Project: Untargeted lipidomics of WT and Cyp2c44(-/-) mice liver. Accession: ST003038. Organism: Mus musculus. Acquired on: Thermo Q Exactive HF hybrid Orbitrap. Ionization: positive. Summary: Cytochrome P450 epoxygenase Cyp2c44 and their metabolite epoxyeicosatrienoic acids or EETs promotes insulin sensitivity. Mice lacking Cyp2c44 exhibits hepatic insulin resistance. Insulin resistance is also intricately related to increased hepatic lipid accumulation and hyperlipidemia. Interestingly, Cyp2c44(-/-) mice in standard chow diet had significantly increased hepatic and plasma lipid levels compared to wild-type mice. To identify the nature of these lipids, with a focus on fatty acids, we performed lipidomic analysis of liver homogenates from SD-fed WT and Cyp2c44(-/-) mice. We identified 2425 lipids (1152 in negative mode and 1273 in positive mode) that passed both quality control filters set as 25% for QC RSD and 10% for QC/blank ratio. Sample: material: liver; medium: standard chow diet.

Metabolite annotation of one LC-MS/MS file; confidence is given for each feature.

{"SpectrumId": 1, "PrecMz": 386.3776, "Z": "1+", "RtS": 624, "Energy": 32, "ions": [[69.0698, 47, "C5H9+"], [81.0698, 81, "C6H9+"], [83.0853, 57, "C6H11+"], [95.0853, 115, "C7H11+"], [109.1010, 100, "C8H13+"], [121.1013, 50], [133.1011, 46, "C10H13+"], [135.1164, 98, "C10H15+"], [147.1164, 118, "C11H15+"], [149.1321, 58, "C11H17+"], [161.1322, 125, "C12H17+"], [175.1479, 66, "C13H19+"], [369.3509, 999, "C27H45+"], [386.3811, 56, "precursor"]]}
The ion is C27H48N+. Class: Steroids and steroid derivatives. Estimated probability 1.00.

{"SpectrumId": 2, "PrecMz": 694.6508, "Z": "1+", "RtS": 624, "Energy": 32, "ions": [[69.0697, 40, "C5H9+"], [81.0698, 81, "C6H9+"], [83.0854, 44, "C6H11+"], [95.0854, 99, "C7H11+"], [107.0853, 39], [109.1010, 83, "C8H13+"], [121.1009, 40], [123.1166, 40], [133.1006, 42, "C10H13+"], [135.1164, 96, "C10H15+"], [147.1166, 129, "C11H15+"], [161.1322, 113, "C12H17+"], [175.1478, 49, "C13H19+"], [369.3510, 999, "C27H45+"]]}
CE 20:2, C47H80O2, [M+NH4]+; cholesteryl ester by its class-specific fragments. Double-bond position and branching are not determined.

{"SpectrumId": 3, "PrecMz": 880.8347, "Z": "1+", "RtS": 626, "Energy": 32, "ions": [[67.0542, 78, "C5H7+"], [69.0698, 59, "C5H9+"], [71.0854, 207, "C5H11+"], [81.0698, 116, "C6H9+"], [83.0854, 89, "C6H11+"], [85.1010, 120, "C6H13+"], [95.0854, 173, "C7H11+"], [97.1010, 75, "C7H13+"], [109.1010, 99, "C8H13+"], [551.5019, 177, "C35H67O4+"], [579.5339, 999, "C37H71O4+"], [580.5356, 56], [607.5652, 728, "C39H75O4+"], [880.8353, 75, "precursor"]]}
Level 3: TG 52:0 | C55H106O6 | [M+NH4]+.

{"SpectrumId": 4, "PrecMz": 916.8690, "Z": "1+", "RtS": 626, "Energy": 32, "ions": [[67.0542, 144, "C5H7+"], [69.0698, 420, "C5H9+"], [71.0854, 400, "C5H11+"], [81.0698, 218, "C6H9+"], [83.0854, 359, "C6H11+"], [85.1011, 278, "C6H13+"], [95.0854, 217, "C7H11+"], [97.1010, 324, "C7H13+"], [264.2683, 201, "C18H34N+"], [575.5034, 176, "C37H67O4+"], [589.5551, 304, "C39H73O3+"], [617.5873, 534, "C41H77O3+"], [619.6028, 999, "C41H79O3+"], [643.6025, 548, "C43H79O3+"]]}
The ion is C59H114NO5+. Class: Glycerolipids. Estimated probability 0.91.

{"SpectrumId": 5, "PrecMz": 890.8560, "Z": "1+", "RtS": 627, "Energy": 32, "ions": [[67.0541, 78, "C5H7+"], [69.0698, 205, "C5H9+"], [71.0854, 351, "C5H11+"], [81.0698, 98, "C6H9+"], [83.0854, 178, "C6H11+"], [85.1011, 239, "C6H13+"], [95.0854, 107, "C7H11+"], [97.1010, 166, "C7H13+"], [563.5391, 414, "C37H71O3+"], [589.5553, 108, "C39H73O3+"], [591.5706, 999, "C39H75O3+"], [605.5490, 83, "C39H73O4+"], [617.5872, 339, "C41H77O3+"], [631.5660, 81]]}
Best ion formula, uncertain: C57H112NO5+.

{"SpectrumId": 6, "PrecMz": 383.3669, "Z": "1+", "RtS": 627, "Energy": 32, "ions": [[57.0700, 80, "C4H9+"], [69.0699, 84, "C5H9+"], [81.0698, 287, "C6H9+"], [83.0854, 92, "C6H11+"], [95.0854, 222, "C7H11+"], [97.1011, 79, "C7H13+"], [107.0853, 91, "C8H11+"], [109.1010, 166, "C8H13+"], [121.1009, 91], [135.1164, 147, "C10H15+"], [147.1167, 187, "C11H15+"], [149.1323, 85, "C11H17+"], [161.1321, 204, "C12H17+"], [383.3661, 999, "precursor"]]}
The ion is C28H47+. Class: Steroids and steroid derivatives. Estimated probability 1.00.
Structure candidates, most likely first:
Campesterol, CC(C)C(C)CCC(C)C1CCC2C3CC=C4CC(O)CCC4(C)C3CCC12C as [M+H-H2O]+ 0.26
6alpha-hydroxycampestanol, CC(C)C(C)CCC(C)C1CCC2C3CC(O)C4CC(O)CCC4(C)C3CCC12C as [M+H-2H2O]+ 0.04
not listed 0.70

{"SpectrumId": 7, "PrecMz": 1012.9266, "Z": "1+", "RtS": 628, "Energy": 32, "ions": [[81.0698, 756, "C6H9+"], [83.0854, 382, "C6H11+"], [95.0854, 746, "C7H11+"], [97.1010, 300, "C7H13+"], [109.1010, 371, "C8H13+"], [601.5186, 616, "C39H69O4+"], [629.5507, 466, "C41H73O4+"], [657.5823, 513, "C43H77O4+"], [685.6136, 388, "C45H81O4+"], [687.6285, 235, "C45H83O4+"], [713.6442, 813, "C47H85O4+"], [715.6602, 999, "C47H87O4+"], [995.8922, 332, "C65H119O6+"], [1012.9208, 624, "precursor"]]}
Lipid: TG 62:4 (C65H118O6, [M+NH4]+). Only the total of carbons and double bonds is known.

{"SpectrumId": 8, "PrecMz": 932.8659, "Z": "1+", "RtS": 629, "Energy": 32, "ions": [[67.0541, 327, "C5H7+"], [69.0698, 286, "C5H9+"], [71.0854, 286, "C5H11+"], [81.0698, 421, "C6H9+"], [83.0854, 282, "C6H11+"], [95.0854, 469, "C7H11+"], [109.1010, 258, "C8H13+"], [575.5027, 333, "C37H67O4+"], [603.5338, 638, "C39H71O4+"], [631.5655, 438, "C41H75O4+"], [633.5817, 999, "C41H77O4+"], [635.5976, 434, "C41H79O4+"], [659.5972, 488, "C43H79O4+"], [932.8641, 339, "precursor"]]}
Level 3: TG 56:2 | C59H110O6 | [M+NH4]+.

{"SpectrumId": 9, "PrecMz": 864.8405, "Z": "1+", "RtS": 631, "Energy": 32, "ions": [[69.0698, 150, "C5H9+"], [71.0854, 426, "C5H11+"], [83.0854, 122, "C6H11+"], [85.1010, 283, "C6H13+"], [95.0854, 89, "C7H11+"], [97.1011, 108, "C7H13+"], [537.5214, 76, "C35H69O3+"], [563.5394, 339, "C37H71O3+"], [565.5550, 654, "C37H73O3+"], [577.5178, 153], [579.5337, 78, "C37H71O4+"], [591.5707, 999, "C39H75O3+"], [592.5751, 64], [605.5490, 68]]}
Ion C55H110NO5+, likely [M+NH4]+ of C55H106O5; structure open. Estimated probability 0.99.

{"SpectrumId": 10, "PrecMz": 974.9118, "Z": "1+", "RtS": 632, "Energy": 32, "ions": [[69.0698, 216, "C5H9+"], [71.0854, 151, "C5H11+"], [81.0698, 306, "C6H9+"], [83.0854, 205, "C6H11+"], [95.0854, 360, "C7H11+"], [97.1011, 175, "C7H13+"], [109.1009, 180, "C8H13+"], [603.5338, 508, "C39H71O4+"], [631.5665, 132, "C41H75O4+"], [647.5974, 127, "C42H79O4+"], [675.6291, 999, "C44H83O4+"], [677.6440, 153, "C44H85O4+"], [701.6450, 158, "C46H85O4+"], [974.9149, 217, "precursor"]]}
Level 3: TG 59:2 | C62H116O6 | [M+NH4]+. Sum composition; the individual chains are not resolved.

{"SpectrumId": 11, "PrecMz": 960.8963, "Z": "1+", "RtS": 633, "Energy": 32, "ions": [[67.0541, 309, "C5H7+"], [71.0854, 224, "C5H11+"], [81.0698, 460, "C6H9+"], [83.0854, 238, "C6H11+"], [95.0854, 486, "C7H11+"], [109.1009, 219, "C8H13+"], [575.5024, 478, "C37H67O4+"], [603.5336, 618, "C39H71O4+"], [631.5660, 426, "C41H75O4+"], [659.5974, 271, "C43H79O4+"], [661.6129, 999, "C43H81O4+"], [663.6295, 547, "C43H83O4+"], [687.6294, 479, "C45H83O4+"], [960.8942, 389, "precursor"]]}
[M+NH4]+ of TG 58:2, C61H114O6 (rule-based lipid annotation). Sum composition; the individual chains are not resolved.

{"SpectrumId": 12, "PrecMz": 892.8716, "Z": "1+", "RtS": 635, "Energy": 32, "ions": [[69.0697, 144, "C5H9+"], [71.0854, 410, "C5H11+"], [81.0697, 72, "C6H9+"], [83.0854, 143, "C6H11+"], [85.1010, 290, "C6H13+"], [95.0853, 87, "C7H11+"], [97.1010, 112, "C7H13+"], [551.5020, 69, "C35H67O4+"], [565.5550, 258, "C37H73O3+"], [577.5186, 74], [591.5700, 249, "C39H75O3+"], [593.5862, 479, "C39H77O3+"], [605.5494, 91], [619.6024, 999, "C41H79O3+"]]}
Best ion formula, uncertain: C57H114NO5+.

{"SpectrumId": 13, "PrecMz": 948.8958, "Z": "1+", "RtS": 635, "Energy": 32, "ions": [[67.0541, 693, "C5H7+"], [69.0698, 518, "C5H9+"], [71.0854, 426, "C5H11+"], [81.0698, 954, "C6H9+"], [83.0854, 548, "C6H11+"], [95.0853, 936, "C7H11+"], [97.1011, 373, "C7H13+"], [109.1009, 519, "C8H13+"], [577.5184, 785, "C37H69O4+"], [603.5321, 921], [605.5489, 360, "C39H73O4+"], [647.6003, 356, "C42H79O4+"], [649.6105, 999, "C42H81O4+"], [675.6304, 905, "C44H83O4+"]]}
The ion is C60H118NO6+. Estimated probability 0.94.

{"SpectrumId": 14, "PrecMz": 988.9279, "Z": "1+", "RtS": 638, "Energy": 32, "ions": [[69.0689, 153, "C5H9+"], [71.0845, 138, "C5H11+"], [81.0688, 259, "C6H9+"], [83.0844, 185, "C6H11+"], [95.0854, 280, "C7H11+"], [97.1011, 138, "C7H13+"], [109.1010, 166, "C8H13+"], [603.5343, 651, "C39H71O4+"], [631.5663, 212, "C41H75O4+"], [659.5981, 197, "C43H79O4+"], [687.6301, 210, "C45H83O4+"], [689.6450, 999, "C45H85O4+"], [691.6607, 285, "C45H87O4+"], [988.9290, 244, "precursor"]]}
triacylglycerol; TG 60:2; C63H118O6; [M+NH4]+. Only the total of carbons and double bonds is known.

{"SpectrumId": 15, "PrecMz": 866.8564, "Z": "1+", "RtS": 639, "Energy": 32, "ions": [[67.0542, 38], [69.0697, 40], [71.0854, 416, "C5H11+"], [81.0698, 54], [83.0855, 43], [85.1011, 283, "C6H13+"], [95.0855, 79], [537.5248, 47, "C35H69O3+"], [551.5010, 71], [565.5551, 461], [579.5337, 144], [593.5864, 999, "C39H77O3+"], [594.5895, 75], [607.5674, 37]]}
C55H108O5, [M+NH4]+: TG O-52:0 or an isomer (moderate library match). Sum composition; the individual chains are not resolved.

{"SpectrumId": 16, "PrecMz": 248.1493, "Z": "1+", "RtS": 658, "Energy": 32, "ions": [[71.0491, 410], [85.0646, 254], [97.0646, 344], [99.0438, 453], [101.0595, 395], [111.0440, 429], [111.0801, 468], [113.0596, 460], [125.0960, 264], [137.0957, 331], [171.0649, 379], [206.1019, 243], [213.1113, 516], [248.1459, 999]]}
No annotation.

{"SpectrumId": 17, "PrecMz": 419.3153, "Z": "1+", "RtS": 666, "Energy": 32, "ions": [[57.0700, 403, "C4H9+"], [59.0605, 34], [71.0854, 999, "C5H11+"], [85.1011, 598, "C6H13+"], [95.0853, 31], [97.0647, 85], [99.0439, 53], [113.0597, 32], [123.0803, 46], [127.1477, 93], [149.0231, 750, "C8H5O3+"], [275.1646, 47], [293.1737, 55, "C17H25O4+"], [300.9870, 45]]}
Diisononyl phthalate, C26H42O4, [M+H]+, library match (level 2). SMILES CC(C)CCCCCCOC(=O)c1ccccc1C(=O)OCCCCCCC(C)C Ambiguous: Bis(3,5,5-trimethylhexyl) phthalate (CC(CCOC(=O)c1ccccc1C(=O)OCCC(C)CC(C)(C)C)CC(C)(C)C) fits too.

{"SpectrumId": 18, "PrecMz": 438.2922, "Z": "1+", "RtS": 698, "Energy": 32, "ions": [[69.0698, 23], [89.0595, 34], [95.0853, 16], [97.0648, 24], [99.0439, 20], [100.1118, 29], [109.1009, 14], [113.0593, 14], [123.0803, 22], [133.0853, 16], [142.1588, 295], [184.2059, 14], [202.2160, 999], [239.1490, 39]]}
No annotation.

{"SpectrumId": 19, "PrecMz": 231.2180, "Z": "1+", "RtS": 761, "Energy": 32, "ions": [[72.0806, 177, "C4H10N+"], [84.0806, 215, "C5H10N+"], [85.0761, 192, "C4H9N2+"], [86.0599, 536, "C4H8NO+"], [97.0646, 167, "C6H9O+"], [112.1119, 813, "C7H14N+"], [123.0799, 156], [129.1382, 999, "C7H17N2+"], [140.9999, 220], [157.1333, 721, "C8H17N2O+"], [158.0268, 290], [213.2070, 719, "C11H25N4+"], [214.0896, 267], [231.2172, 460, "precursor"]]}
Ion C11H27N4O+, likely [M+H]+ of C11H26N4O; structure open. Estimated probability 0.91.
Structure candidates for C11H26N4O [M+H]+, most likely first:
N-[3-[4-(3-aminopropylamino)butylamino]propyl]formamide, NCCCNCCCCNCCCNC=O (in silico) 0.17
N-[2-[4-(3-aminopropylamino)butylamino]ethyl]acetamide, CC(=O)NCCNCCCCNCCCN 0.08
not listed 0.75

{"SpectrumId": 20, "PrecMz": 394.2436, "Z": "1+", "RtS": 805, "Energy": 32, "ions": [[59.0492, 273, "C3H7O+"], [73.0644, 373, "C4H9O+"], [83.0487, 304, "C5H7O+"], [95.0852, 352, "C7H11+"], [97.0646, 999, "C6H9O+"], [99.0438, 602, "C5H7O2+"], [101.0594, 522, "C5H9O2+"], [111.0801, 350, "C7H11O+"], [113.0594, 435, "C6H9O2+"], [115.0751, 376, "C6H11O2+"], [123.0797, 476], [131.0703, 299, "C6H11O3+"], [214.0906, 713, "C6H16NO7+"], [394.2464, 291, "precursor"]]}
The ion is C18H36NO8+. Estimated probability 0.91.

{"SpectrumId": 21, "PrecMz": 358.2221, "Z": "1+", "RtS": 877, "Energy": 32, "ions": [[69.0696, 858, "C5H9+"], [81.0699, 577, "C6H9+"], [83.0852, 567, "C6H11+"], [95.0852, 951, "C7H11+"], [97.0646, 946, "C6H9O+"], [104.1066, 893], [109.1006, 999, "C8H13+"], [121.1011, 603], [123.0799, 873], [139.0754, 537, "C8H11O2+"], [169.0850, 590, "C9H13O3+"], [300.9895, 980], [323.1855, 539, "C18H27O5+"], [341.1938, 653, "C18H29O6+"]]}
The ion is C18H32NO6+. Estimated probability 0.98.

{"SpectrumId": 22, "PrecMz": 205.1909, "Z": "1+", "RtS": 880, "Energy": 32, "ions": [[58.0652, 82, "C3H8N+"], [72.0806, 534, "C4H10N+"], [86.0962, 76, "C5H12N+"], [114.0911, 174], [121.1010, 90], [126.1274, 178, "C8H16N+"], [128.1067, 154, "C7H14NO+"], [130.1223, 145, "C7H16NO+"], [134.1172, 225, "C6H16NO2+"], [145.1008, 71], [149.0231, 110], [171.1488, 88, "C9H19N2O+"], [188.1640, 556, "C10H22NO2+"], [205.1907, 999, "precursor"]]}
Ion C10H25N2O2+, likely [M+H]+ of C10H24N2O2; structure open. Class: Organonitrogen compounds. Estimated probability 0.92.

{"SpectrumId": 23, "PrecMz": 300.2896, "Z": "1+", "RtS": 881, "Energy": 32, "ions": [[57.0699, 461, "C4H9+"], [69.0697, 676, "C5H9+"], [71.0854, 562, "C5H11+"], [81.0698, 605, "C6H9+"], [83.0852, 518, "C6H11+"], [95.0854, 751, "C7H11+"], [97.0648, 577, "C6H9O+"], [97.1010, 445, "C7H13+"], [109.1008, 419, "C8H13+"], [179.1058, 430], [247.2411, 479, "C18H31+"], [265.2501, 729], [283.1532, 718], [283.2622, 999, "C18H35O2+"]]}
The ion is C18H38NO2+. Estimated probability 1.00.

{"SpectrumId": 24, "PrecMz": 372.3105, "Z": "1+", "RtS": 885, "Energy": 32, "ions": [[67.0542, 404], [69.0698, 230], [81.0699, 498, "C6H9+"], [83.0852, 249, "C6H11+"], [93.0697, 234, "C7H9+"], [95.0853, 698, "C7H11+"], [109.1011, 499, "C8H13+"], [123.0799, 207], [123.1163, 267], [245.2264, 625, "C18H29+"], [263.2368, 999, "C18H31O+"], [300.9872, 231], [337.2720, 581, "C21H37O3+"], [355.2852, 321]]}
[M+NH4]+ of C21H38O4. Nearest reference: MG 18:2; the fit is partial. The chain is known only by its carbons and double bonds.

{"SpectrumId": 25, "PrecMz": 680.4810, "Z": "1+", "RtS": 889, "Energy": 32, "ions": [[57.0699, 145, "C4H9+"], [87.0924, 39], [147.1162, 44, "C11H15+"], [218.8852, 34], [245.8035, 38], [300.9836, 41], [327.0776, 480, "C18H16O4P+"], [383.1389, 374, "C22H24O4P+"], [439.2018, 280, "C26H32O4P+"], [495.2640, 794, "C30H40O4P+"], [551.3262, 532, "C34H48O4P+"], [607.3901, 279, "C38H56O4P+"], [663.4533, 999, "C42H64O4P+"], [664.4547, 62]]}
Tris(2,4-di-tert-butylphenyl)phosphate, CC(C)(C)c1ccc(OP(=O)(Oc2ccc(C(C)(C)C)cc2C(C)(C)C)Oc2ccc(C(C)(C)C)cc2C(C)(C)C)c(C(C)(C)C)c1 or a close isomer (C42H63O4P, [M+NH4]+). Estimated probability 0.90.
Structure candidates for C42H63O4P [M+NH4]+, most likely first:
Tris(2,4-di-tert-butylphenyl)phosphate, CC(C)(C)c1ccc(OP(=O)(Oc2ccc(C(C)(C)C)cc2C(C)(C)C)Oc2ccc(C(C)(C)C)cc2C(C)(C)C)c(C(C)(C)C)c1 0.41
not listed 0.59

{"SpectrumId": 26, "PrecMz": 352.2841, "Z": "1+", "RtS": 889, "Energy": 32, "ions": [[67.0539, 719, "C5H7+"], [69.0696, 680, "C5H9+"], [72.0806, 655], [81.0695, 833, "C6H9+"], [83.0853, 475, "C6H11+"], [93.0696, 486, "C7H9+"], [95.0854, 999, "C7H11+"], [104.1065, 474], [109.1006, 732, "C8H13+"], [123.0799, 762], [133.1006, 442, "C10H13+"], [217.2425, 385], [263.2361, 583, "C18H31O+"], [317.2463, 646, "C21H33O2+"]]}
The ion is C21H38NO3+. Estimated probability 0.99.

{"SpectrumId": 27, "PrecMz": 328.2842, "Z": "1+", "RtS": 890, "Energy": 32, "ions": [[67.0543, 396, "C5H7+"], [69.0697, 432, "C5H9+"], [72.0806, 999], [81.0696, 599, "C6H9+"], [83.0854, 315, "C6H11+"], [95.0853, 624, "C7H11+"], [97.1011, 311, "C7H13+"], [107.0855, 263, "C8H11+"], [109.1009, 411, "C8H13+"], [279.2318, 595, "C18H31O2+"], [283.2629, 359, "C18H35O2+"], [293.2110, 287], [311.2571, 381, "C19H35O3+"], [311.2947, 287]]}
The ion is C19H38NO3+. Estimated probability 1.00.

{"SpectrumId": 28, "PrecMz": 403.3567, "Z": "1+", "RtS": 890, "Energy": 32, "ions": [[69.0696, 72, "C5H9+"], [81.0696, 124, "C6H9+"], [87.0915, 91], [93.0695, 73, "C7H9+"], [95.0853, 189, "C7H11+"], [105.0697, 90, "C8H9+"], [109.1010, 85, "C8H13+"], [119.0857, 71, "C9H11+"], [133.1009, 94, "C10H13+"], [147.1165, 86, "C11H15+"], [159.1161, 147, "C12H15+"], [367.3354, 460, "C27H43+"], [385.3453, 999, "C27H45O+"], [403.3546, 288, "precursor"]]}
Ion C27H47O2+, likely [M+H]+ of C27H46O2; structure open. Estimated probability 0.80.
Structure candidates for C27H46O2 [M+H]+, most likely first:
CC(C)CCCC(C)C1CCC2C3CC4OC45CC(O)CCC5(C)C3CCC12C 0.15
4beta-hydroxy-cholesterol (LMST01010014), CC(C)CCCC(C)C1CCC2C3CC=C4C(O)C(O)CCC4(C)C3CCC12C 0.12
5Alpha-Cholestan-3Beta-Ol-6-One, CC(C)CCCC(C)C1CCC2C3CC(=O)C4CC(O)CCC4(C)C3CCC12C 0.07
CC(C)CCCC(C)C1CC(O)C2C3=C(CCC12C)C1(C)CCC(O)CC1CC3 0.05
CC(C)CCCC(C)C1CCC2C3CC(=O)C4CCC(O)CC4(C)C3CCC12C 0.03
not listed 0.58

{"SpectrumId": 29, "PrecMz": 272.2582, "Z": "1+", "RtS": 893, "Energy": 32, "ions": [[57.0700, 559, "C4H9+"], [69.0697, 473, "C5H9+"], [71.0854, 398, "C5H11+"], [81.0698, 430, "C6H9+"], [83.0854, 465, "C6H11+"], [95.0853, 429, "C7H11+"], [109.1009, 380, "C8H13+"], [111.0438, 613], [121.1007, 398], [167.1062, 516], [219.2102, 842, "C16H27+"], [237.2213, 999, "C16H29O+"], [255.1225, 651], [255.2312, 841, "C16H31O2+"]]}
Ion C16H34NO2+, likely [M+NH4]+ of C16H30O2; structure open. Estimated probability 0.94.

{"SpectrumId": 30, "PrecMz": 247.1689, "Z": "1+", "RtS": 895, "Energy": 32, "ions": [[67.0540, 173, "C5H7+"], [69.0698, 183, "C5H9+"], [79.0540, 176, "C6H7+"], [81.0697, 268, "C6H9+"], [93.0697, 242, "C7H9+"], [95.0853, 262, "C7H11+"], [105.0696, 155, "C8H9+"], [107.0852, 191, "C8H11+"], [109.1007, 178, "C8H13+"], [119.0851, 160, "C9H11+"], [121.1008, 267], [135.1165, 181, "C10H15+"], [229.1593, 172, "C16H21O+"], [247.1687, 999, "precursor"]]}
The ion is C16H23O2+. Estimated probability 1.00.
